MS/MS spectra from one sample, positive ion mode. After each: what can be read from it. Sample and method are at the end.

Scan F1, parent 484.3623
81.0700 = 6 "C6H9+", 95.0856 = 5 "C7H11+", 101.0598 = 7 "C5H9O2+"
113.0961 = 7 "C7H13O+", 119.0856 = 5 "C9H11+", 133.1011 = 5 "C10H13+"
145.1014 = 12 "C11H13+", 147.1170 = 6 "C11H15+", 159.1167 = 9 "C12H15+"
161.1323 = 5 "C12H17+", 171.1170 = 5 "C13H15+", 175.1485 = 4 "C13H19+"
213.1639 = 9 "C16H21+", 227.1792 = 5 "C17H23+", 241.1950 = 6 "C18H25+"
253.1947 = 7 "C19H25+", 255.2103 = 7 "C19H27+", 367.3002 = 9 "C26H39O+"
413.3045 = 100 "C27H41O3+ loss of H9NO3", 414.3083 = 39, 431.3151 = 41 "C27H43O4+ loss of 2 H2O + NH3"
432.3190 = 10
Likely formula C27H46O6 ([M+NH4]+, ion C27H50NO6+). Likely class: Steroids and steroid derivatives. Estimated probability 0.96. It comes off at 4.5 min.
Ranked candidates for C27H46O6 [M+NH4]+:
- CC(CCC(O)C(C)C(=O)O)C1CCC2C3C(O)CC4CC(O)CCC4(C)C3CC(O)C12C (0.13)
- CC(CCCC(C)(O)C(=O)O)C1CCC2C3C(O)CC4CC(O)CCC4(C)C3CC(O)C12C (0.11)
- CC(CCC(O)C(C)C(=O)O)C1C(O)CC2C3C(O)CC4CC(O)CCC4(C)C3CCC21C (0.03)
- other (0.73)

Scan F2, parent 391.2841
57.0703 = 7 "C4H9+", 71.0858 = 14 "C5H11+", 81.0700 = 7 "C6H9+"
107.0855 = 8 "C8H11+", 121.1013 = 9 "C9H13+", 145.1013 = 9 "C11H13+"
147.1169 = 11 "C11H15+", 149.0234 = 100 "C8H5O3+", 150.0268 = 9
159.1169 = 7 "C12H15+", 161.1324 = 12 "C12H17+", 167.0340 = 10 "C8H7O4+"
201.1643 = 8 "C15H21+", 213.1638 = 8 "C16H21+", 215.1795 = 13 "C16H23+"
309.2574 = 18 "C23H33+ loss of CH6O4", 327.2682 = 21 "C23H35O+ loss of CH2O2 + H2O", 337.2522 = 13 "C24H33O+ loss of 3 H2O"
355.2630 = 30 "C24H35O2+ loss of 2 H2O", 356.2668 = 11, 356.2927 = 7
373.2737 = 21 "C24H37O3+ loss of H2O"
The ion is C24H39O4+. Estimated probability 1.00. It comes off at 4.5 min.

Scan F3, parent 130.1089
60.0560 = 100, 61.0593 = 2, 71.0606 = 30 "C3H7N2+ loss of CH5N3"
74.0239 = 4, 77.9989 = 2, 79.0180 = 3
84.0444 = 5, 84.0808 = 7, 85.0509 = 24
86.0963 = 3, 87.0041 = 20, 88.0043 = 7
88.0231 = 4, 88.0757 = 2, 88.0869 = 18 "C3H10N3+ loss of CH2N2"
88.9526 = 5, 97.0096 = 3, 97.0285 = 2
113.0822 = 9 "C4H9N4+ loss of NH3", 113.9638 = 14, 115.9642 = 2
130.1089 = 77 "precursor"
Likely formula C4H11N5 ([M+H]+, ion C4H12N5+). Estimated probability 1.00. It comes off at 4.6 min.

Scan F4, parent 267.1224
55.0548 = 6 "C4H7+", 57.0704 = 11 "C4H9+", 67.0547 = 9 "C5H7+"
69.0702 = 16 "C5H9+", 81.0702 = 7 "C6H9+", 83.0856 = 13 "C6H11+"
90.9767 = 6, 95.0492 = 8 "C6H7O+", 95.0856 = 12 "C7H11+"
97.1014 = 10 "C7H13+", 109.0648 = 6 "C7H9O+", 109.1014 = 11 "C8H13+"
113.0599 = 9 "C6H9O2+", 119.0493 = 100 "C8H7O+", 120.0528 = 5
121.1016 = 11 "C9H13+", 123.0808 = 7 "C8H11O+", 135.1172 = 6 "C10H15+"
226.2535 = 7, 249.1851 = 7, 250.1778 = 6
267.1208 = 8 "precursor"
Ion formula probably C14H19O5+. Estimated probability 0.81. It comes off at 4.6 min.

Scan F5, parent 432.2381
69.0338 = 6 "C4H5O+", 81.0700 = 2, 85.0285 = 3
93.0698 = 5 "C7H9+", 95.0603 = 2, 97.0760 = 4
105.0699 = 100 "C8H9+", 106.0733 = 10, 107.0856 = 3
109.1012 = 2, 111.0440 = 4, 112.0871 = 3
113.0596 = 4, 119.0493 = 12 "C8H7O+", 119.0857 = 8 "C9H11+"
121.0649 = 33 "C8H9O+", 122.0683 = 2, 129.0548 = 4 "C6H9O3+"
135.0808 = 3, 147.0654 = 5 "C6H11O4+", 249.1115 = 3
267.1228 = 4 "C14H19O5+"
Likely formula C24H30O6 ([M+NH4]+, ion C24H34NO6+). Estimated probability 0.94. It comes off at 4.6 min.

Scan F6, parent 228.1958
55.0547 = 14 "C4H7+", 67.0545 = 20 "C5H7+", 69.0702 = 15 "C5H9+"
81.0700 = 39 "C6H9+", 83.0856 = 37 "C6H11+", 85.0650 = 9 "C5H9O+"
93.0700 = 14 "C7H9+", 95.0855 = 100 "C7H11+", 97.1013 = 31 "C7H13+"
105.0700 = 11 "C8H9+", 107.0856 = 9 "C8H11+", 109.1012 = 57 "C8H13+"
111.0806 = 9 "C7H11O+", 119.0857 = 17 "C9H11+", 121.1014 = 10 "C9H13+"
133.1015 = 17 "C10H13+ loss of C3H13NO2", 147.1169 = 17 "C11H15+ loss of C2H11NO2", 151.1482 = 9 "C11H19+ loss of C2H7NO2"
175.1483 = 55 "C13H19+ loss of 2 H2O + NH3", 176.1519 = 10, 193.1590 = 23 "C13H21O+ loss of H2O + NH3"
228.1958 = 10 "precursor"
The ion is C13H26NO2+. Likely class: Fatty Acyls. Estimated probability 1.00. It comes off at 4.6 min.

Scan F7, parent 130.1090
59.0608 = 2, 60.0560 = 100, 71.0606 = 31 "C3H7N2+ loss of CH5N3"
74.0238 = 5, 77.9989 = 4, 79.0180 = 2
84.0445 = 5, 84.0808 = 11, 85.0509 = 21
86.0964 = 4, 87.0041 = 28, 88.0043 = 12
88.0231 = 8, 88.0869 = 20 "C3H10N3+ loss of CH2N2", 88.9526 = 8
91.8894 = 3, 96.0093 = 3, 97.0098 = 3
113.0823 = 9 "C4H9N4+ loss of NH3", 113.9638 = 15, 115.9642 = 3
130.1090 = 77 "precursor"
Likely formula C4H11N5 ([M+H]+, ion C4H12N5+). Likely class: Organonitrogen compounds. Estimated probability 0.99. It comes off at 4.8 min.

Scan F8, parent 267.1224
57.0704 = 9 "C4H9+", 67.0545 = 7 "C5H7+", 69.0338 = 5 "C4H5O+"
69.0701 = 7 "C5H9+", 81.0700 = 13 "C6H9+", 83.0856 = 7 "C6H11+"
90.9766 = 9, 93.0699 = 6 "C7H9+", 95.0490 = 7 "C6H7O+"
95.0855 = 15 "C7H11+", 97.1012 = 6 "C7H13+", 107.0856 = 5 "C8H11+"
109.1012 = 14 "C8H13+", 113.0598 = 6 "C6H9O2+", 119.0493 = 100 "C8H7O+"
120.0525 = 10, 121.1013 = 7 "C9H13+", 123.1169 = 7 "C9H15+"
135.1170 = 5 "C10H15+", 226.2526 = 5, 251.2002 = 5
267.1201 = 5 "precursor"
Likely formula C14H18O5 ([M+H]+, ion C14H19O5+). Estimated probability 0.92. It comes off at 4.9 min.

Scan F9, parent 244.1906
57.0703 = 9 "C4H9+", 62.0604 = 23 "C2H8NO+", 69.0701 = 12 "C5H9+"
81.0700 = 16 "C6H9+", 83.0855 = 19 "C6H11+", 85.0648 = 10 "C5H9O+"
95.0855 = 26 "C7H11+", 97.1012 = 8 "C7H13+", 107.0856 = 18 "C8H11+"
109.1012 = 21 "C8H13+", 121.1013 = 17 "C9H13+", 123.1170 = 12 "C9H15+"
135.1171 = 8 "C10H15+", 149.1327 = 11 "C11H17+ loss of C2H9NO3", 151.1479 = 19 "C11H19+ loss of C2H7NO3"
163.1481 = 16 "C12H19+ loss of CH7NO3", 180.1746 = 25 "C12H22N+ loss of CH2O2 + H2O", 191.1796 = 36
208.1697 = 13 "C13H22NO+ loss of 2 H2O", 226.1800 = 100 "C13H24NO2+ loss of H2O", 227.1834 = 17
227.2002 = 34
The ion is C13H26NO3+. Estimated probability 0.93. It comes off at 4.9 min.

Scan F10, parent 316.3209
57.0703 = 3 "C4H9+", 67.0545 = 1 "C5H7+", 69.0701 = 3 "C5H9+"
70.0654 = 2, 71.0857 = 3 "C5H11+", 81.0700 = 3 "C6H9+"
83.0856 = 2 "C6H11+", 88.0756 = 6, 95.0855 = 4 "C7H11+"
97.0649 = 2 "C6H9O+", 99.0441 = 1, 99.0805 = 1 "C6H11O+"
101.0597 = 2 "C5H9O2+", 102.0913 = 2, 106.0863 = 8
109.1011 = 5 "C8H13+", 113.0596 = 1, 123.1169 = 3 "C9H15+"
271.1437 = 2, 298.3105 = 4 "C19H40NO+ loss of H2O", 299.3144 = 1
316.3208 = 100 "precursor"
The ion is C19H42NO2+. Estimated probability 1.00. It comes off at 4.9 min.

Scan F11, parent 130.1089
60.0560 = 100, 71.0606 = 32 "C3H7N2+ loss of CH5N3", 74.0239 = 4
77.9988 = 5, 79.0179 = 2, 84.0445 = 6
84.0808 = 8, 85.0509 = 21, 86.0064 = 2
86.0964 = 5, 87.0041 = 44, 88.0042 = 18
88.0231 = 9, 88.0757 = 3, 88.0869 = 16 "C3H10N3+ loss of CH2N2"
88.9526 = 5, 96.0093 = 2, 97.0096 = 8
113.0822 = 10 "C4H9N4+ loss of NH3", 113.9638 = 21, 115.9642 = 5
130.1089 = 77 "precursor"
Likely formula C4H11N5 ([M+H]+, ion C4H12N5+). Likely class: Organonitrogen compounds. Estimated probability 0.99. It comes off at 5.0 min.

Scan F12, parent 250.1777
57.0704 = 3 "C4H9+", 59.0497 = 4 "C3H7O+", 69.0703 = 5 "C5H9+"
71.0860 = 6 "C5H11+", 80.9481 = 13, 81.0701 = 5 "C6H9+"
85.1014 = 8 "C6H13+", 89.0599 = 17, 90.9768 = 6
91.0378 = 4, 100.9440 = 5, 107.0703 = 27
109.1014 = 5 "C8H13+", 123.1169 = 4 "C9H15+", 135.1170 = 6 "C10H15+"
137.9475 = 5, 229.1762 = 4, 233.2110 = 4
250.1777 = 100 "precursor"
The ion is C13H25NNaO2+. Another ion of the same compound would help confirm this. Estimated probability 0.96. It comes off at 5.1 min.

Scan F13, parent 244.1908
67.0546 = 5 "C5H7+", 81.0700 = 10 "C6H9+", 83.0856 = 9 "C6H11+"
90.9767 = 11, 93.0699 = 6 "C7H9+", 95.0855 = 14 "C7H11+"
97.1012 = 5 "C7H13+", 107.0855 = 11 "C8H11+", 107.9668 = 18
109.1014 = 5 "C8H13+", 121.1013 = 11 "C9H13+", 123.1169 = 5 "C9H15+"
135.1170 = 7 "C10H15+", 163.1479 = 16 "C12H19+ loss of CH7NO3", 169.0859 = 10
173.1325 = 5 "C13H17+ loss of H9NO3", 180.1749 = 26 "C12H22N+ loss of CH2O2 + H2O", 181.1590 = 7 "C12H21O+ loss of CH5NO2"
208.1700 = 11 "C13H22NO+ loss of 2 H2O", 226.1800 = 100 "C13H24NO2+ loss of H2O", 227.1838 = 12
227.2001 = 5
Likely formula C13H25NO3 ([M+H]+, ion C13H26NO3+). Likely class: Fatty Acyls. Estimated probability 0.94. It comes off at 5.2 min.
Ranked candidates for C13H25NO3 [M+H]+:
- 13-amino-13-oxotridecanoic acid, NC(=O)CCCCCCCCCCCC(=O)O (in silico) (0.21)
- other (0.79)

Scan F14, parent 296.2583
55.0547 = 12 "C4H7+", 57.0703 = 18 "C4H9+", 67.0546 = 43 "C5H7+"
69.0702 = 25 "C5H9+", 71.0495 = 13 "C4H7O+", 81.0700 = 77 "C6H9+"
83.0857 = 29 "C6H11+", 85.0649 = 11 "C5H9O+", 90.9767 = 16
93.0700 = 19 "C7H9+", 95.0856 = 100 "C7H11+", 97.1013 = 19 "C7H13+"
107.0855 = 24 "C8H11+", 109.1013 = 55 "C8H13+", 121.1014 = 30 "C9H13+"
123.1170 = 31 "C9H15+", 135.1170 = 18 "C10H15+", 137.1329 = 15 "C10H17+"
149.1327 = 17 "C11H17+", 261.2209 = 20 "C18H29O+ loss of H2O + NH3", 279.2318 = 85 "C18H31O2+ loss of NH3"
296.2582 = 24 "precursor"
The ion is C18H34NO2+. Estimated probability 0.99. It comes off at 5.2 min.

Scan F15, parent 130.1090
60.0561 = 100, 71.0606 = 32 "C3H7N2+ loss of CH5N3", 74.0238 = 3
74.0967 = 2, 77.9989 = 6, 84.0445 = 4
84.0809 = 6, 85.0509 = 20, 86.0064 = 2
86.0965 = 6, 87.0041 = 30, 88.0043 = 28
88.0231 = 5, 88.0757 = 4, 88.0869 = 18 "C3H10N3+ loss of CH2N2"
88.9526 = 3, 96.0093 = 2, 97.0095 = 9
113.0822 = 9 "C4H9N4+ loss of NH3", 113.9638 = 18, 115.9643 = 8
130.1090 = 69 "precursor"
Likely formula C4H11N5 ([M+H]+, ion C4H12N5+). Estimated probability 0.98. It comes off at 5.3 min.

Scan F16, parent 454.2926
57.0340 = 2, 57.0703 = 5 "C4H9+", 62.0604 = 26 "C2H8NO+"
69.0701 = 2, 71.0858 = 5 "C5H11+", 81.0701 = 4
83.0856 = 2, 85.1013 = 4, 89.0597 = 2
95.0855 = 4, 109.1012 = 2, 123.1169 = 5 "C9H15+"
155.0106 = 7 "C3H8O5P+", 216.0631 = 3, 282.2791 = 7 "C18H36NO+"
283.2828 = 2, 313.2736 = 100 "C19H37O3+", 314.2769 = 24
315.2795 = 2, 393.2406 = 5 "C19H38O6P+ loss of C2H7NO", 394.2435 = 2
436.2822 = 3
[M+H]+ of LPE 16:0, C21H44NO7P (rule-based lipid annotation). The spectrum gives chain length, not branching or attachment site. It comes off at 5.3 min.

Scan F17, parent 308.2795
55.0547 = 12 "C4H7+", 57.0703 = 24 "C4H9+", 67.0545 = 62 "C5H7+"
69.0701 = 15 "C5H9+", 71.0857 = 16 "C5H11+", 79.0544 = 26 "C6H7+"
81.0700 = 68 "C6H9+", 83.0856 = 16 "C6H11+", 85.1012 = 20 "C6H13+"
89.0597 = 78, 90.9766 = 14, 91.0541 = 9 "C7H7+"
93.0699 = 38 "C7H9+", 95.0855 = 65 "C7H11+", 107.0855 = 23 "C8H11+"
109.1013 = 27 "C8H13+", 119.0857 = 8 "C9H11+", 121.1013 = 18 "C9H13+"
133.0860 = 14, 135.1171 = 14 "C10H15+", 151.0966 = 100 "C6H15O4+"
152.0997 = 7
Likely formula C16H34O4 ([M+NH4]+, ion C16H38NO4+). Estimated probability 0.99. It comes off at 5.3 min.

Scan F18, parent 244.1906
55.0547 = 9 "C4H7+", 81.0701 = 17 "C6H9+", 83.0858 = 15 "C6H11+"
90.9768 = 17, 95.0857 = 11 "C7H11+", 97.0651 = 6 "C6H9O+"
97.1013 = 8 "C7H13+", 107.0858 = 11 "C8H11+", 107.9668 = 30
109.0652 = 12 "C7H9O+", 109.1015 = 6 "C8H13+", 121.1015 = 12 "C9H13+"
123.0807 = 7 "C8H11O+", 163.1483 = 18 "C12H19+ loss of CH7NO3", 169.0858 = 9
173.1326 = 6 "C13H17+ loss of H9NO3", 180.1747 = 31 "C12H22N+ loss of CH2O2 + H2O", 181.1588 = 7 "C12H21O+ loss of CH5NO2"
204.1896 = 6, 208.1702 = 15 "C13H22NO+ loss of 2 H2O", 226.1799 = 100 "C13H24NO2+ loss of H2O"
227.1839 = 14
Likely formula C13H25NO3 ([M+H]+, ion C13H26NO3+). Estimated probability 0.96. It comes off at 5.5 min.
Ranked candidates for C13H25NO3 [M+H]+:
- 13-amino-13-oxotridecanoic acid, NC(=O)CCCCCCCCCCCC(=O)O (in silico) (0.13)
- N-Undecanoylglycine, CCCCCCCCCCC(=O)NCC(=O)O (0.05)
- other (0.82)

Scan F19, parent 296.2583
57.0703 = 83 "C4H9+", 67.0545 = 59 "C5H7+", 69.0701 = 80 "C5H9+"
71.0858 = 52 "C5H11+", 81.0700 = 100 "C6H9+", 83.0856 = 91 "C6H11+"
93.0699 = 42 "C7H9+", 95.0855 = 98 "C7H11+", 97.1012 = 48 "C7H13+"
107.0856 = 49 "C8H11+", 109.1013 = 74 "C8H13+", 119.0858 = 30 "C9H11+"
121.1013 = 100 "C9H13+", 123.1170 = 39 "C9H15+", 127.1120 = 32 "C8H15O+"
135.1170 = 85 "C10H15+", 141.1276 = 30 "C9H17O+", 149.1327 = 30 "C11H17+"
179.1432 = 28 "C12H19O+", 233.2263 = 72 "C17H29+ loss of CH5NO2", 261.2209 = 38 "C18H29O+ loss of H2O + NH3"
279.2315 = 49 "C18H31O2+ loss of NH3"
The ion is C18H34NO2+. Estimated probability 1.00. It comes off at 5.6 min.

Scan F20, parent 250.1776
57.0704 = 5 "C4H9+", 59.0496 = 10 "C3H7O+", 67.0545 = 6 "C5H7+"
69.0703 = 5 "C5H9+", 80.9479 = 9, 81.0700 = 8 "C6H9+"
95.0857 = 12 "C7H11+", 123.0805 = 6 "C8H11O+", 133.1014 = 7 "C10H13+"
169.0330 = 6, 191.1068 = 7, 250.1777 = 100 "precursor"
The ion is C13H25NNaO2+. Another ion of the same compound would help confirm this. Estimated probability 0.98. It comes off at 5.7 min.

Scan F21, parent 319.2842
57.0704 = 100 "C4H9+", 58.0737 = 4, 69.0702 = 4
71.0858 = 80 "C5H11+", 72.0891 = 3, 81.0699 = 3
85.1012 = 56 "C6H13+", 86.1046 = 3, 89.0597 = 89
90.0631 = 3, 93.0700 = 3, 95.0855 = 5
97.0649 = 4, 97.1011 = 3 "C7H13+", 99.1168 = 4 "C7H15+"
101.0599 = 3, 107.0704 = 6 "C4H11O3+", 109.1012 = 3
113.0599 = 3, 133.0862 = 19, 151.0966 = 56 "C6H15O4+"
152.0999 = 4
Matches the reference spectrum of Triethylene Glycol Monododecyl Ether. Formula C18H38O4, ion [M+H]+, structure CCCCCCCCCCCCOCCOCCOCCO. The spectrum does not place double bonds or branches. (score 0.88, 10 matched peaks). It comes off at 5.8 min.

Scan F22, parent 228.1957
55.0547 = 13 "C4H7+", 67.0545 = 30 "C5H7+", 69.0702 = 20 "C5H9+"
81.0700 = 40 "C6H9+", 83.0857 = 41 "C6H11+", 93.0699 = 16 "C7H9+"
95.0855 = 100 "C7H11+", 97.1012 = 30 "C7H13+", 109.1013 = 75 "C8H13+"
111.0805 = 17 "C7H11O+", 116.9518 = 14, 119.0859 = 21 "C9H11+"
123.0806 = 13 "C8H11O+", 133.1013 = 28 "C10H13+ loss of C3H13NO2", 147.1171 = 22 "C11H15+ loss of C2H11NO2"
151.1483 = 14 "C11H19+ loss of C2H7NO2", 163.9651 = 22, 175.1484 = 80 "C13H19+ loss of 2 H2O + NH3"
176.1517 = 12, 193.1592 = 31 "C13H21O+ loss of H2O + NH3", 212.1650 = 15 "C12H22NO2+ loss of CH4"
228.1960 = 16 "precursor"
The ion is C13H26NO2+. Estimated probability 1.00. It comes off at 5.8 min.

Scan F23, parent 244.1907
67.0545 = 4 "C5H7+", 69.0702 = 4, 81.0699 = 11 "C6H9+"
83.0857 = 5 "C6H11+", 93.0698 = 3, 95.0856 = 11 "C7H11+"
97.0650 = 4 "C6H9O+", 97.1012 = 4 "C7H13+", 107.0856 = 10 "C8H11+"
109.0650 = 5 "C7H9O+", 109.1012 = 5 "C8H13+", 121.1015 = 10 "C9H13+"
135.1170 = 3, 163.1479 = 15 "C12H19+ loss of CH7NO3", 169.0859 = 5
173.1322 = 5 "C13H17+ loss of H9NO3", 180.1749 = 24 "C12H22N+ loss of CH2O2 + H2O", 181.1586 = 8 "C12H21O+ loss of CH5NO2"
198.1860 = 6 "C12H24NO+ loss of CH2O2", 208.1696 = 9 "C13H22NO+ loss of 2 H2O", 226.1801 = 100 "C13H24NO2+ loss of H2O"
227.1837 = 16
Likely formula C13H25NO3 ([M+H]+, ion C13H26NO3+). Estimated probability 0.96. It comes off at 5.8 min.
Ranked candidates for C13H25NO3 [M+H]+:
- 13-amino-13-oxotridecanoic acid, NC(=O)CCCCCCCCCCCC(=O)O (in silico) (0.21)
- other (0.79)

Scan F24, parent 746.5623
57.0704 = 49 "C4H9+", 58.0737 = 2, 69.0702 = 5 "C5H9+"
71.0858 = 38 "C5H11+", 73.0651 = 8 "C4H9O+", 83.0857 = 3
85.1012 = 27 "C6H13+", 87.0441 = 13 "C4H7O2+", 89.0597 = 100 "C4H9O2+"
90.0631 = 5, 91.8890 = 3, 97.1012 = 2
99.1168 = 3, 111.1168 = 4, 113.1326 = 3
117.0911 = 8 "C6H13O2+", 131.0704 = 4, 133.0862 = 58 "C6H13O3+"
134.0895 = 4, 161.1174 = 2, 177.1124 = 12 "C8H17O4+"
221.1385 = 2
Likely formula C37H76O13 ([M+NH4]+, ion C37H80NO13+). Likely class: Organooxygen compounds. Estimated probability 0.98. It comes off at 5.8 min.
Ranked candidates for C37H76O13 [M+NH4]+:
- CCCCCCCCCCCCCOCCOCCOCCOCCOCCOCCOCCOCCOCCOCCOCCOCCO (0.30)
- CC(C)CCCCCCCCCCOCCOCCOCCOCCOCCOCCOCCOCCOCCOCCOCCOCCO (0.06)
- other (0.64)

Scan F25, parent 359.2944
67.0545 = 18 "C5H7+", 81.0700 = 72 "C6H9+", 83.0856 = 18 "C6H11+"
93.0698 = 22 "C7H9+", 95.0855 = 92 "C7H11+", 107.0856 = 37 "C8H11+"
109.1013 = 67 "C8H13+", 121.1013 = 57 "C9H13+", 123.1169 = 22 "C9H15+"
133.1015 = 16 "C10H13+", 135.1170 = 100 "C10H15+", 149.1326 = 91 "C11H17+"
163.1481 = 39 "C12H19+", 177.1275 = 15 "C12H17O+", 177.1638 = 28 "C13H21+"
181.1225 = 18 "C11H17O2+", 189.1640 = 15 "C14H21+", 195.1384 = 31 "C12H19O2+"
203.1796 = 15 "C15H23+", 249.1848 = 20 "C16H25O2+", 323.2732 = 17 "C24H35+ loss of 2 H2O"
359.2942 = 78 "precursor"
Putatively Lithocholic acid (C24H40O3, [M+H-H2O]+): CC(CCC(=O)O)C1CCC2C3CCC4CC(O)CCC4(C)C3CCC12C Stereochemistry is not determined. It comes off at 5.8 min.

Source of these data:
Organism: Homo sapiens
Instrument: Q Exactive
Study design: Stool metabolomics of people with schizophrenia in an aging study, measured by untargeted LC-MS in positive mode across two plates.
Material: stool
Clinical group: schizophrenia
Method: positive mode, Q Exactive
Dataset: Schizophrenia and aging study
